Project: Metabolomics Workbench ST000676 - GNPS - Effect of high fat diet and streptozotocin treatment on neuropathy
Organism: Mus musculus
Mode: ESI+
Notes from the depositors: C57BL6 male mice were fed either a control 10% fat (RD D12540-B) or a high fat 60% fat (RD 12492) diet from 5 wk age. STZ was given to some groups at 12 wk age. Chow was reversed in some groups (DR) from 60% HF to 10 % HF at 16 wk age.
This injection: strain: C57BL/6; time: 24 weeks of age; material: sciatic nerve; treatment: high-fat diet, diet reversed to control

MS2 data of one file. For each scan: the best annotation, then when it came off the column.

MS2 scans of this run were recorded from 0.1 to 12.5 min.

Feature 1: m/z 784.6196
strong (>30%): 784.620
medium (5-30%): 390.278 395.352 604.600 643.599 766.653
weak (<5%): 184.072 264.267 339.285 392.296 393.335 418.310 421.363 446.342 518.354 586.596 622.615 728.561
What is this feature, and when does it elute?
The ion is C45H87NO7P+. Likely class: Glycerophospholipids. tR 8.3 min.
Peak assignments: 784.620 = C45H87NO7P+ (precursor) | 728.561 = C41H79NO7P+ (loss of C4H8) | 643.599 = C43H79O3+ | 622.615 = C40H80NO3+ | 604.600 = C40H78NO2+ | 395.352 = C25H47O3+ | 393.335 = C25H45O3+ | 392.296 = C27H38NO+ | 264.267 = C18H34N+ | 184.072 = C5H15NO4P+

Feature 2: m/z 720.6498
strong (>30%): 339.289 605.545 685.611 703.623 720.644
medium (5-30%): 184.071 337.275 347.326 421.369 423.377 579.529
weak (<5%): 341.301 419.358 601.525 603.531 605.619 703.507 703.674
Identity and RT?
DG 42:3, C45H82O5, [M+NH4]+; diacylglycerol by its class-specific fragments. tR 9.0 min.
Peak assignments: 720.644 = C45H86NO5+ (precursor) | 703.623 = C45H83O5+ (loss of NH3) | 685.611 = C45H81O4+ (loss of H2O + NH3) | 605.545 = C39H73O4+ | 603.531 = C39H71O4+ | 579.529 = C37H71O4+ | 421.369 = C27H49O3+ | 339.289 = C21H39O3+ | 337.275 = C24H35N+•

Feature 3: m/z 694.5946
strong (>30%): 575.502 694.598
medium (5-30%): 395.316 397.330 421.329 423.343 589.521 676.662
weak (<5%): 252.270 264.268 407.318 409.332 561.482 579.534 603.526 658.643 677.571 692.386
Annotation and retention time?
[M+NH4]+ of TG 39:2, C42H76O6 (rule-based lipid annotation). tR 8.7 min.
Peak assignments: 694.598 = C42H80NO6+ (precursor) | 579.534 = C37H71O4+ | 575.502 = C37H67O4+ | 423.343 = C26H47O4+ | 421.329 = C26H45O4+ | 409.332 = C25H45O4+ | 397.330 = C24H45O4+ | 395.316 = C24H43O4+ | 264.268 = C18H34N+

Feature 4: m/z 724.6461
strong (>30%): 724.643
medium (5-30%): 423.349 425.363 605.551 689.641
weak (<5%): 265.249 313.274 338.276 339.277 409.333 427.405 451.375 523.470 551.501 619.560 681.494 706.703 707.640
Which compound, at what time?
The ion is C44H86NO6+. Likely class: Glycerolipids. tR 9.5 min.
Peak assignments: 724.643 = C44H86NO6+ (precursor) | 619.560 = C40H75O4+ | 551.501 = C35H67O4+ | 523.470 = C33H63O4+ | 451.375 = C28H51O4+ | 425.363 = C26H49O4+ | 409.333 = C25H45O4+ | 313.274 = C19H37O3+

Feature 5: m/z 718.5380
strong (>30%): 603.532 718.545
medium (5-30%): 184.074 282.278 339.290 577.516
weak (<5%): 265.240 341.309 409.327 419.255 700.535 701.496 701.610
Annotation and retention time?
The ion is best explained as C39H77NO8P+. tR 8.9 min.
Peak assignments: 577.516 = C37H69O4+ | 339.290 = C21H39O3+ | 282.278 = C18H36NO+ | 184.074 = C12H10NO+

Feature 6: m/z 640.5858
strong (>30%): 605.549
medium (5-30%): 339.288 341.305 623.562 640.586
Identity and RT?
C39H78NO5+; most likely C39H74O5 as [M+NH4]+. No structure assigned. Likely class: Glycerolipids. tR 8.5 min.
Peak assignments: 640.586 = C39H78NO5+ (precursor) | 623.562 = C39H75O5+ (loss of NH3) | 605.549 = C39H73O4+ (loss of H2O + NH3) | 341.305 = C21H41O3+ | 339.288 = C21H39O3+

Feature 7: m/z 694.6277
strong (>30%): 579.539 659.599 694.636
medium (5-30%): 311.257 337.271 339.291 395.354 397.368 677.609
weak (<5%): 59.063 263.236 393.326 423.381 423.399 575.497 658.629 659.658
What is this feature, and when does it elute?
The ion is C43H84NO5+. Likely class: Glycerolipids. tR 9.0 min.
Peak assignments: 694.636 = C43H84NO5+ (precursor) | 677.609 = C43H81O5+ (loss of NH3) | 659.599 = C43H79O4+ (loss of H2O + NH3) | 579.539 = C40H69NO+• | 397.368 = C25H49O3+ | 339.291 = C24H37N+• | 337.271 = C21H37O3+ | 311.257 = C19H35O3+

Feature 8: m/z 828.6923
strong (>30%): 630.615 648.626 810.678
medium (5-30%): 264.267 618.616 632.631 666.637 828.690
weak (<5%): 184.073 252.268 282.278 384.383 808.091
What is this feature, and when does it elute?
The ion is C48H94NO9+. Likely class: Sphingolipids. tR 8.3 min.
Peak assignments: 828.690 = C48H94NO9+ (precursor) | 810.678 = C48H92NO8+ (loss of H2O) | 666.637 = C42H84NO4+ | 648.626 = C42H82NO3+ | 632.631 = C42H82NO2+ | 630.615 = C42H80NO2+ | 618.616 = C41H80NO2+ | 384.383 = C24H50NO2+ | 264.267 = C18H34N+ | 252.268 = C17H34N+

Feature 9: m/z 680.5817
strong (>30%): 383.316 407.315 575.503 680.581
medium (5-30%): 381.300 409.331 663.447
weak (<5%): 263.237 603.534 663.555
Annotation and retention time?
C41H78NO6+; most likely C41H74O6 as [M+NH4]+. No structure assigned. Likely class: Glycerolipids. tR 8.5 min.
Peak assignments: 680.581 = C41H78NO6+ (precursor) | 575.503 = C37H67O4+ | 409.331 = C25H45O4+ | 407.315 = C25H43O4+ | 383.316 = C23H43O4+ | 381.300 = C23H41O4+ | 263.237 = C18H31O+

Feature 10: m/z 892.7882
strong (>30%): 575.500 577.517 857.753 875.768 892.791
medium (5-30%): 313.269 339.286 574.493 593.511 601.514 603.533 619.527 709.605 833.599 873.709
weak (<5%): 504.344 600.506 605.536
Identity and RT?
C55H106NO7+; most likely C55H102O7 as [M+NH4]+. No structure assigned. Likely class: Glycerolipids. tR 9.3 min.
Peak assignments: 892.791 = C55H106NO7+ (precursor) | 875.768 = C55H103O7+ (loss of NH3) | 857.753 = C55H101O6+ (loss of H2O + NH3) | 619.527 = C39H71O5+ | 603.533 = C39H71O4+ | 593.511 = C37H69O5+ | 577.517 = C37H69O4+ | 575.500 = C37H67O4+ | 339.286 = C21H39O3+

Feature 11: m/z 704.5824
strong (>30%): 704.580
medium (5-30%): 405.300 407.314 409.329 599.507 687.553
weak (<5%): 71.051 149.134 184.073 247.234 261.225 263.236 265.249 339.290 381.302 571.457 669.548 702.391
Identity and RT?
The ion is C43H78NO6+. tR 8.3 min.
Peak assignments: 704.580 = C43H78NO6+ (precursor) | 687.553 = C43H75O6+ (loss of NH3) | 669.548 = C43H73O5+ (loss of H2O + NH3) | 409.329 = C25H45O4+ | 407.314 = C25H43O4+ | 405.300 = C25H41O4+ | 263.236 = C18H31O+

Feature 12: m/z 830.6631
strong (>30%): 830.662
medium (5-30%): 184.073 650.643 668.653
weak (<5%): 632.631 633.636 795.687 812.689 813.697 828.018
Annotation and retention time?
Fragments are those of a phosphatidylcholine. Mass fits PC 39:1, C47H92NO8P, as [M+H]+. Only the total of carbons and double bonds is known. tR 8.4 min.
Peak assignments: 830.662 = C47H93NO8P+ (precursor) | 668.653 = C42H86NO4+ | 650.643 = C42H84NO3+ | 632.631 = C42H82NO2+ | 184.073 = C5H15NO4P+

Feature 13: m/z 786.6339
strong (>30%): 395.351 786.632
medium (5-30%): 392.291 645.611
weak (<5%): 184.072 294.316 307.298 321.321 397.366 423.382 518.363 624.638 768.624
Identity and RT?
The ion is C45H89NO7P+. tR 8.7 min.
Peak assignments: 786.632 = C45H89NO7P+ (precursor) | 395.351 = C25H47O3+ | 307.298 = C21H39O+ | 184.072 = C5H15NO4P+

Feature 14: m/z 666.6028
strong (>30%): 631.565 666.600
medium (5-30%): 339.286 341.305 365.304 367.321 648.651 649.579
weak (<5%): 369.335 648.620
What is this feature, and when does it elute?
C41H80NO5+; most likely C41H76O5 as [M+NH4]+. No structure assigned. Likely class: Glycerolipids. tR 8.6 min.
Peak assignments: 666.600 = C41H80NO5+ (precursor) | 649.579 = C41H77O5+ (loss of NH3) | 631.565 = C41H75O4+ (loss of H2O + NH3) | 367.321 = C23H43O3+ | 365.304 = C23H41O3+ | 341.305 = C21H41O3+

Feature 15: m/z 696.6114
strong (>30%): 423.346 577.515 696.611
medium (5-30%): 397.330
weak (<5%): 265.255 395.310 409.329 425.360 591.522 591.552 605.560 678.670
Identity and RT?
C42H82NO6+; most likely C42H78O6 as [M+NH4]+. No structure assigned. Likely class: Glycerolipids. tR 9.1 min.
Peak assignments: 696.611 = C42H82NO6+ (precursor) | 591.522 = C37H69NO4+• | 577.515 = C37H69O4+ | 423.346 = C26H47O4+ | 409.329 = C25H45O4+ | 397.330 = C24H45O4+

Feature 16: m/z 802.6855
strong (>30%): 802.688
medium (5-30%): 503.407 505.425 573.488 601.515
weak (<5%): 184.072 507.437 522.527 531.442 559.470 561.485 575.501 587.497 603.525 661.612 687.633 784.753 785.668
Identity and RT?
Ion formula probably C50H92NO6+. tR 9.6 min.
Peak assignments: 802.688 = C50H92NO6+ (precursor) | 785.668 = C50H89O6+ (loss of NH3) | 661.612 = C43H81O4+ | 601.515 = C39H69O4+ | 587.497 = C38H67O4+ | 575.501 = C37H67O4+ | 573.488 = C37H65O4+ | 561.485 = C36H65O4+ | 559.470 = C36H63O4+ | 531.442 = C34H59O4+ | 507.437 = C32H59O4+ | 505.425 = C32H57O4+ | 503.407 = C32H55O4+

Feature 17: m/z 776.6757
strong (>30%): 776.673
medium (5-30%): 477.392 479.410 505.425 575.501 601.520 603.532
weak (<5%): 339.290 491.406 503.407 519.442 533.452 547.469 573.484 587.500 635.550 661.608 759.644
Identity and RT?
Level 3: TG 45:3 | C48H86O6 | [M+NH4]+. Only the total of carbons and double bonds is known. tR 9.5 min.
Peak assignments: 776.673 = C48H90NO6+ (precursor) | 759.644 = C48H87O6+ (loss of NH3) | 661.608 = C43H81O4+ | 635.550 = C39H73NO5+• | 603.532 = C39H71O4+ | 601.520 = C39H69O4+ | 587.500 = C38H67O4+ | 575.501 = C37H67O4+ | 573.484 = C37H65O4+ | 547.469 = C35H63O4+ | 533.452 = C34H61O4+ | 519.442 = C33H59O4+ | 505.425 = C32H57O4+ | 503.407 = C32H55O4+ | 491.406 = C31H55O4+ | 479.410 = C30H55O4+ | 477.392 = C30H53O4+ | 339.290 = C21H39O3+

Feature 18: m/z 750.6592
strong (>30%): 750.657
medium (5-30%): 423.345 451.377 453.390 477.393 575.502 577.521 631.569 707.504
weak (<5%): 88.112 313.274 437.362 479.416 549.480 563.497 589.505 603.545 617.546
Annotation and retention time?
The ion is C46H88NO6+. Likely class: Glycerolipids. tR 9.5 min.
Peak assignments: 750.657 = C46H88NO6+ (precursor) | 617.546 = C40H73O4+ | 603.545 = C43H71O+ | 589.505 = C37H67NO4+• | 577.521 = C37H69O4+ | 575.502 = C37H67O4+ | 477.393 = C30H53O4+ | 453.390 = C28H53O4+ | 451.377 = C28H51O4+ | 437.362 = C27H49O4+ | 423.345 = C26H47O4+ | 313.274 = C19H37O3+

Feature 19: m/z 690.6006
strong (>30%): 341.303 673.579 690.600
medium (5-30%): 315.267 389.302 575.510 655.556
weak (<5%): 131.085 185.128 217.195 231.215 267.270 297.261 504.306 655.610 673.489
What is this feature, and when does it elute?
C43H80NO5+; most likely C43H76O5 as [M+NH4]+. No structure assigned. tR 8.4 min.
Peak assignments: 690.600 = C43H80NO5+ (precursor) | 673.579 = C43H77O5+ (loss of NH3) | 389.302 = C25H41O3+ | 341.303 = C21H41O3+ | 315.267 = C22H35O+ | 217.195 = C16H25+ | 131.085 = C10H11+

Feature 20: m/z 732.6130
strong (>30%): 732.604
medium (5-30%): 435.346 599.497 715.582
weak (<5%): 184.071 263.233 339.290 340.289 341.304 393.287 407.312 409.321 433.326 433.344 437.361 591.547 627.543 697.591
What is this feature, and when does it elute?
The ion is best explained as C45H82NO6+. tR 8.7 min.
Peak assignments: 732.604 = C45H82NO6+ (precursor) | 715.582 = C45H79O6+ (loss of NH3) | 591.547 = C42H71O+ | 437.361 = C27H49O4+ | 435.346 = C27H47O4+ | 407.312 = C25H43O4+ | 341.304 = C21H41O3+ | 339.290 = C21H39O3+ | 184.071 = C9H12O4+•

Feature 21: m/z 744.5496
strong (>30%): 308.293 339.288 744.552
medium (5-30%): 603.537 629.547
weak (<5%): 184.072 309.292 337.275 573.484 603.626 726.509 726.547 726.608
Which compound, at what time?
The ion is C41H79NO8P+. Likely class: Glycerophospholipids. tR 8.6 min.
Peak assignments: 744.552 = C41H79NO8P+ (precursor) | 603.537 = C39H71O4+ | 573.484 = C37H65O4+ | 339.288 = C21H39O3+ | 308.293 = C20H38NO+ | 184.072 = C5H15NO4P+

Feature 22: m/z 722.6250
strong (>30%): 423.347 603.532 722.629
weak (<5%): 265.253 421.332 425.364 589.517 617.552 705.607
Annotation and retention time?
C44H84NO6+; most likely C44H80O6 as [M+NH4]+. No structure assigned. Likely class: Glycerolipids. tR 9.1 min.
Peak assignments: 722.629 = C44H84NO6+ (precursor) | 603.532 = C39H71O4+ | 425.364 = C26H49O4+ | 423.347 = C26H47O4+

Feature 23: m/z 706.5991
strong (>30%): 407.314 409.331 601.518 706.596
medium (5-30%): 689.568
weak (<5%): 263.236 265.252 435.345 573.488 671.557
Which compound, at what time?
triacylglycerol; TG 40:3; C43H76O6; [M+NH4]+. tR 8.6 min.
Peak assignments: 706.596 = C43H80NO6+ (precursor) | 689.568 = C43H77O6+ (loss of NH3) | 601.518 = C39H69O4+ | 409.331 = C25H45O4+ | 407.314 = C25H43O4+ | 263.236 = C18H31O+

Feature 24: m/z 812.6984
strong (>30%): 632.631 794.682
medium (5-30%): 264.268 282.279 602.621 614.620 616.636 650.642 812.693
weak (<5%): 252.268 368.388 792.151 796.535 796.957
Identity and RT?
The ion is C48H94NO8+. Likely class: Sphingolipids. tR 8.4 min.
Peak assignments: 812.693 = C48H94NO8+ (precursor) | 794.682 = C48H92NO7+ (loss of H2O) | 650.642 = C42H84NO3+ | 632.631 = C42H82NO2+ | 616.636 = C42H82NO+ | 614.620 = C42H80NO+ | 602.621 = C41H80NO+ | 282.279 = C18H36NO+ | 264.268 = C18H34N+ | 252.268 = C17H34N+

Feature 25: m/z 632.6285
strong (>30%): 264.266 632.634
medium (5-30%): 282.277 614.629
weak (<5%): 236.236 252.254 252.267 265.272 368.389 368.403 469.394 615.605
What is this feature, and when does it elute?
C42H82NO2+; most likely C42H83NO3 as [M+H-H2O]+. No structure assigned. Likely class: Sphingolipids. tR 9.0 min.
Peak assignments: 632.634 = C42H82NO2+ (precursor) | 615.605 = C42H79O2+ (loss of NH3) | 282.277 = C18H36NO+ | 264.266 = C18H34N+ | 252.267 = C17H34N+

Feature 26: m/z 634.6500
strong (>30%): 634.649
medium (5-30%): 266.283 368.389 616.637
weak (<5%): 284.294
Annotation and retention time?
The ion is C42H84NO2+. tR 9.0 min.
Ranked candidates for C42H83NO2 [M+H]+: N-[(E,2S,3R)-3-hydroxyoctadec-4-en-2-yl]tetracosanamide, CCCCCCCCCCCCCC=CC(O)C(C)NC(=O)CCCCCCCCCCCCCCCCCCCCCCC, p=0.30 | something else, p=0.70
Peak assignments: 634.649 = C42H84NO2+ (precursor) | 616.637 = C42H82NO+ (loss of H2O) | 368.389 = C24H50NO+ | 284.294 = C18H38NO+ | 266.283 = C18H36N+
